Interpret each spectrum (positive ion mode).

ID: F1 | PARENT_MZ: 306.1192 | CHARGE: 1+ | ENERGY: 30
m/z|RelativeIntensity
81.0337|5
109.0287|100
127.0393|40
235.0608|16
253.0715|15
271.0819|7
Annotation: Composition C12H20NO8+; not identified further. Elutes at 3.3 min.
Peak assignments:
m/z 81.0337 C5H5O+
m/z 109.0287 C6H5O2+
m/z 127.0393 C6H7O3+
m/z 235.0608 C12H11O5+ loss of H9NO3
m/z 253.0715 C12H13O6+ loss of 2 H2O + NH3
m/z 271.0819 C12H15O7+ loss of H2O + NH3

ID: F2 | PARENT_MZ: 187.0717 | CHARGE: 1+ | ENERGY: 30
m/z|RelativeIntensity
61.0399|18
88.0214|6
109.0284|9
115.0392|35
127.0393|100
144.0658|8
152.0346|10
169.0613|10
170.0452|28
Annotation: Ion C7H11N2O4+, likely [M+H]+ of C7H10N2O4; structure open. Elutes at 3.4 min.
Peak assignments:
m/z 109.0284 C6H5O2+ loss of CH6N2O2
m/z 115.0392 C5H7O3+ loss of C2H4N2O
m/z 127.0393 C6H7O3+ loss of CH4N2O
m/z 144.0658 C6H10NO3+ loss of HNCO
m/z 152.0346 C7H6NO3+ loss of H2O + NH3
m/z 169.0613 C7H9N2O3+ loss of H2O
m/z 170.0452 C7H8NO4+ loss of NH3

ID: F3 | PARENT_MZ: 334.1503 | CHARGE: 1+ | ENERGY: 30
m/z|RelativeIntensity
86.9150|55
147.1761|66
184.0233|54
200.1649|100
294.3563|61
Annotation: Not annotated. Elutes at 3.5 min.

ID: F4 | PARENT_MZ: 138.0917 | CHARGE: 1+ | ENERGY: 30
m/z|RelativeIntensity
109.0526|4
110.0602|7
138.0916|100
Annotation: Ion C8H12NO+, likely [M+H]+ of C8H11NO; structure open. Elutes at 3.5 min.
Candidates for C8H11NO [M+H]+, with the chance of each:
p-phenetidine, CCOc1ccc(N)cc1 0.11
4-(ethylamino)phenol, CCNc1ccc(O)cc1 0.05
2-(ethylamino)phenol, CCNc1ccccc1O 0.03
other 0.81
Peak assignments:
m/z 109.0526 C6H7NO+•
m/z 110.0602 C6H8NO+ loss of C2H4
m/z 138.0916 precursor

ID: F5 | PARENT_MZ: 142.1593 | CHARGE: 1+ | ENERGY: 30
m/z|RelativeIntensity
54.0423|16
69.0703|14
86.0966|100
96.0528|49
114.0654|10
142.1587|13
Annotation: Composition C9H20N+; not identified further. Elutes at 3.6 min.
Peak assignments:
m/z 69.0703 C5H9+ loss of C4H11N
m/z 86.0966 C5H12N+ loss of C4H8
m/z 142.1587 precursor

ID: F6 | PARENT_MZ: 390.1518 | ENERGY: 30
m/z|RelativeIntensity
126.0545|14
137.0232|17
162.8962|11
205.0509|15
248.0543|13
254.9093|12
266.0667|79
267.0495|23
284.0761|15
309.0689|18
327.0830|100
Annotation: No confident match or formula. Elutes at 3.8 min.

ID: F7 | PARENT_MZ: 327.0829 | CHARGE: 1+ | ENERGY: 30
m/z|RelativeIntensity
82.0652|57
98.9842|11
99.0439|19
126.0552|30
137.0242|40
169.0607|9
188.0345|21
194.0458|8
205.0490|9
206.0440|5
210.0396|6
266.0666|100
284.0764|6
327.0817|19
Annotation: The ion is best explained as C13H15N2O8+. Possibly an in-source product of F6. Elutes at 3.8 min.
Peak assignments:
m/z 82.0652 C5H8N+
m/z 99.0439 C5H7O2+
m/z 126.0552 C6H8NO2+
m/z 137.0242 C7H5O3+
m/z 169.0607 C7H9N2O3+
m/z 188.0345 C10H6NO3+
m/z 194.0458 C9H8NO4+
m/z 210.0396 C9H8NO5+
m/z 266.0666 C12H12NO6+ loss of CH3NO2
m/z 284.0764 C12H14NO7+ loss of HNCO
m/z 327.0817 precursor

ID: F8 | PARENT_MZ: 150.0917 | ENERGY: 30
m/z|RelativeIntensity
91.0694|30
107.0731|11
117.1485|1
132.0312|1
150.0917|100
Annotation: No annotation. Elutes at 3.8 min.

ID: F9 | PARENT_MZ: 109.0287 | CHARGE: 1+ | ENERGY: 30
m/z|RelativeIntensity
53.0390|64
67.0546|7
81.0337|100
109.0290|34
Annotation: Composition C6H5O2+; not identified further. Elutes at 4.2 min.
Candidates, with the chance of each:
5-Hydroxymethyl-2-furancarboxaldehyde, O=Cc1ccc(CO)o1 as [M+H-H2O]+ 0.11
Pyrogallol, Oc1cccc(O)c1O as [M+H-H2O]+ 0.05
1,4-benzoquinone, O=C1C=CC(=O)C=C1 as [M+H]+ 0.05
Hydroxyquinol, Oc1ccc(O)c(O)c1 as [M+H-H2O]+ 0.03
other 0.76
Peak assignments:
m/z 53.0390 C4H5+ loss of C2O2
m/z 81.0337 C5H5O+ loss of CO
m/z 109.0290 precursor

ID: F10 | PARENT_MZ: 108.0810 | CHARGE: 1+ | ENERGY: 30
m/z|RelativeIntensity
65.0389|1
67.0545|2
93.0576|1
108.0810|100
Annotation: Composition C7H10N+; not identified further. Class: Pyridines and derivatives. Elutes at 4.2 min.
Peak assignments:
m/z 65.0389 C5H5+ loss of C2H5N
m/z 67.0545 C5H7+ loss of C2H3N
m/z 93.0576 C6H7N+•
m/z 108.0810 precursor

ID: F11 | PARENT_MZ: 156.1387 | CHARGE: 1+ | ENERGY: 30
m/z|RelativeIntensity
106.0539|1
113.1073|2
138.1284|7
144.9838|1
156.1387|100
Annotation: Composition C9H18NO+; not identified further. Elutes at 4.3 min.
Peak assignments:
m/z 138.1284 C9H16N+ loss of H2O
m/z 156.1387 precursor

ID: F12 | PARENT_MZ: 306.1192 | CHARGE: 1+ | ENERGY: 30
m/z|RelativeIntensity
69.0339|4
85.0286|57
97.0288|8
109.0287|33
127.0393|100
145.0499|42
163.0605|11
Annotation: Composition C12H20NO8+; not identified further. This ion alone may not settle the call. Elutes at 4.4 min.
Peak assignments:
m/z 69.0339 C4H5O+
m/z 85.0286 C4H5O2+
m/z 97.0288 C5H5O2+
m/z 109.0287 C6H5O2+
m/z 127.0393 C6H7O3+
m/z 145.0499 C6H9O4+
m/z 163.0605 C6H11O5+

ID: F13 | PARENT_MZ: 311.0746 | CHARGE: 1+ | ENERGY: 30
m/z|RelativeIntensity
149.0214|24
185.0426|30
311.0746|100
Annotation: Composition C12H16NaO8+; not identified further. Elutes at 4.4 min.
Candidates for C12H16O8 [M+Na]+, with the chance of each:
CC(=O)c1cc(OC2OC(CO)C(O)C(O)C2O)co1 0.13
C=C1OC(C)=C(OC2OC(CO)C(O)C(O)C2O)C1=O 0.04
Glucosylisomaltol, CC(=O)c1occc1OC1OC(CO)C(O)C(O)C1O 0.04
Cc1c(OC2OC(CO)C(O)C(O)C2O)ccoc1=O (in silico) 0.03
other 0.76
Peak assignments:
m/z 149.0214 C6H6NaO3+
m/z 185.0426 C6H10NaO5+
m/z 311.0746 precursor

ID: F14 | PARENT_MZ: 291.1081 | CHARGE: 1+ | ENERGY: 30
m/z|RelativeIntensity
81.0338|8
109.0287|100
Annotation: Ion C12H19O8+, likely [M+H]+ of C12H18O8; structure open. Elutes at 4.4 min.
Candidates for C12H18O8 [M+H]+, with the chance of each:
O=Cc1ccc(COCC(O)C(O)C(O)C(O)CO)o1 0.48
other 0.52
Peak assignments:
m/z 81.0338 C5H5O+
m/z 109.0287 C6H5O2+

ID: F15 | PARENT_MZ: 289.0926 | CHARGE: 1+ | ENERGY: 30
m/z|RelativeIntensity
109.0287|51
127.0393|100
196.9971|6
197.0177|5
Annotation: Composition C12H17O8+; not identified further. Elutes at 4.4 min.
Peak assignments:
m/z 109.0287 C6H5O2+
m/z 127.0393 C6H7O3+

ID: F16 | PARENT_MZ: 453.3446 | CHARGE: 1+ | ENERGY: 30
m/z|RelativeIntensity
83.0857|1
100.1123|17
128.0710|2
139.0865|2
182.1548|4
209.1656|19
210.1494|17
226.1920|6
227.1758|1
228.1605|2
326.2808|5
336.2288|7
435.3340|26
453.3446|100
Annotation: Composition C24H45N4O4+; not identified further. Elutes at 4.6 min.
Peak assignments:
m/z 83.0857 C6H11+
m/z 100.1123 C6H14N+
m/z 128.0710 C6H10NO2+
m/z 139.0865 C7H11N2O+
m/z 182.1548 C11H20NO+
m/z 209.1656 C12H21N2O+
m/z 210.1494 C12H20NO2+
m/z 226.1920 C12H24N3O+
m/z 227.1758 C12H23N2O2+
m/z 228.1605 C12H22NO3+
m/z 326.2808 C18H36N3O2+
m/z 336.2288 C18H30N3O3+
m/z 435.3340 C24H43N4O3+ loss of H2O
m/z 453.3446 precursor

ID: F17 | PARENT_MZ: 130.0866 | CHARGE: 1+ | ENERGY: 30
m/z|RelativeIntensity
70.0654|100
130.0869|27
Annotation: Ion C6H12NO2+, likely [M+H]+ of C6H11NO2; structure open. Elutes at 4.6 min.
Candidates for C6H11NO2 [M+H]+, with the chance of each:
Methyl D-prolinate, COC(=O)C1CCCN1 0.34
O=C(O)CC1CCCN1 0.12
other 0.54
Peak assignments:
m/z 70.0654 C4H8N+ loss of C2H4O2
m/z 130.0869 precursor

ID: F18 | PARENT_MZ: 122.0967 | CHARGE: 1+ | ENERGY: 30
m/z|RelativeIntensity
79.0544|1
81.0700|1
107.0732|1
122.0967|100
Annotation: Composition C8H12N+; not identified further. Elutes at 4.7 min.
Peak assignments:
m/z 79.0544 C6H7+ loss of C2H5N
m/z 81.0700 C6H9+ loss of C2H3N
m/z 107.0732 C7H9N+•
m/z 122.0967 precursor

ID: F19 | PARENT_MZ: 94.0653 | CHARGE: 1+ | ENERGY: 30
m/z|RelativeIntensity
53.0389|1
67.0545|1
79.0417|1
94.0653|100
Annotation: Composition C6H8N+; not identified further. Elutes at 4.8 min.
Peak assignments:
m/z 53.0389 C4H5+ loss of C2H3N
m/z 67.0545 C5H7+ loss of HCN
m/z 79.0417 C5H5N+•
m/z 94.0653 precursor

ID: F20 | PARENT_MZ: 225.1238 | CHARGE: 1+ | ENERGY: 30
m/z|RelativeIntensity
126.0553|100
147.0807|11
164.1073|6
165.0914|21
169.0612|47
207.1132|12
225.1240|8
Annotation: Ion C11H17N2O3+, likely [M+H]+ of C11H16N2O3; structure open. Elutes at 4.8 min.
Peak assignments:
m/z 126.0553 C6H8NO2+ loss of C5H9NO
m/z 147.0807 C10H11O+ loss of CH6N2O2
m/z 164.1073 C10H14NO+ loss of CH3NO2
m/z 165.0914 C10H13O2+ loss of CH4N2O
m/z 169.0612 C7H9N2O3+ loss of C4H8
m/z 207.1132 C11H15N2O2+ loss of H2O
m/z 225.1240 precursor

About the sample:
Organism or sample type: Homo sapiens
Mass spectrometer: Thermo Q Exactive Plus Orbitrap
Study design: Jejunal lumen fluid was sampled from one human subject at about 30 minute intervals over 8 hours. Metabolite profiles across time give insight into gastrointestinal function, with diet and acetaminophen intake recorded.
Material: jejunum lumen supernatant
Time: time point 2
Method: HILIC, positive mode
This injection: factor: Time point 2
Title: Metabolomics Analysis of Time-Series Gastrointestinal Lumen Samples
